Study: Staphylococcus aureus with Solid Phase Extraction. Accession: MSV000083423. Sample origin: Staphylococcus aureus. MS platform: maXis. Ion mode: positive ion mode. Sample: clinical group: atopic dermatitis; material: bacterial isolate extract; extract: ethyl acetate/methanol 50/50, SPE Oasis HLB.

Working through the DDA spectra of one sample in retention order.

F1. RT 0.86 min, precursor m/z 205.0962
188.069 ... 100 "C11H10NO2+"
205.098 ... 48 "C11H13N2O2+ (precursor)"
189.070 ... 21
146.056 ... 10
118.855 ... 4
141.973 ... 4
Annotation?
Best structure, with high confidence: Tryptophan, NC(Cc1c[nH]c2ccccc12)C(=O)O (C11H12N2O2, [M+H]+). Class: Indoles and derivatives. Estimated probability 0.96.
Ranked candidates for C11H12N2O2 [M+H]+: Tryptophan, NC(Cc1c[nH]c2ccccc12)C(=O)O, p=96%; other, p=4%

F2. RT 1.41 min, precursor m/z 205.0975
188.070 ... 100 "C11H10NO2+"
205.095 ... 22 "C11H13N2O2+ (precursor)"
189.073 ... 10
146.060 ... 7 "C9H8NO+"
159.096 ... 4
170.063 ... 4
118.072 ... 2
Which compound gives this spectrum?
Neutral formula C11H12N2O2 ([M+H]+); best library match Tryptophan, SMILES NC(Cc1c[nH]c2ccccc12)C(=O)O. Ambiguous: O=C(O)CNCc1c[nH]c2ccccc12 fits too. Compound class: Organoheterocyclic compounds > Indoles and derivatives.

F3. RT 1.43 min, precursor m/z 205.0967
188.070 ... 100 "C11H10NO2+"
205.096 ... 32 "C11H13N2O2+ (precursor)"
189.075 ... 19
146.054 ... 15
170.059 ... 10 "C11H8NO+"
144.079 ... 10 "C10H10N+"
118.062 ... 7
159.095 ... 6
147.063 ... 6
132.965 ... 5
145.080 ... 4
What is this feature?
Best structure, with high confidence: Tryptophan, NC(Cc1c[nH]c2ccccc12)C(=O)O (C11H12N2O2, [M+H]+). Class: Indoles and derivatives. Estimated probability 0.91.
Ranked candidates for C11H12N2O2 [M+H]+: Tryptophan, NC(Cc1c[nH]c2ccccc12)C(=O)O, p=91%; other, p=9%

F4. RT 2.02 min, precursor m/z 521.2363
261.121 ... 100
262.130 ... 24
113.073 ... 10
155.078 ... 8
346.088 ... 7
188.105 ... 7 "C12H14NO+"
205.037 ... 7
519.242 ... 6
231.063 ... 5
233.127 ... 5 "C13H17N2O2+"
317.074 ... 5 "C15H13N2O6+"
216.952 ... 5
282.853 ... 5
318.912 ... 5
262.892 ... 4
333.064 ... 4
263.098 ... 3
433.950 ... 3
217.840 ... 2
Identity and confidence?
Composition C28H33N4O6+; not identified further. Class: Carboxylic acids and derivatives. Estimated probability 1.00.

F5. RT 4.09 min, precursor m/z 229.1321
229.133 ... 100 "C14H17N2O+ (precursor)"
214.109 ... 17
159.091 ... 11 "C10H11N2+"
213.100 ... 4 "C13H13N2O+"
203.034 ... 3
199.087 ... 2 "C12H11N2O+"
120.080 ... 2 "C8H10N+"
212.110 ... 2
207.021 ... 2
112.076 ... 2 "C6H10NO+"
170.163 ... 1
205.145 ... 1
163.112 ... 1
Which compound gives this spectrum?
Ion formula probably C14H17N2O+. Estimated probability 0.73.
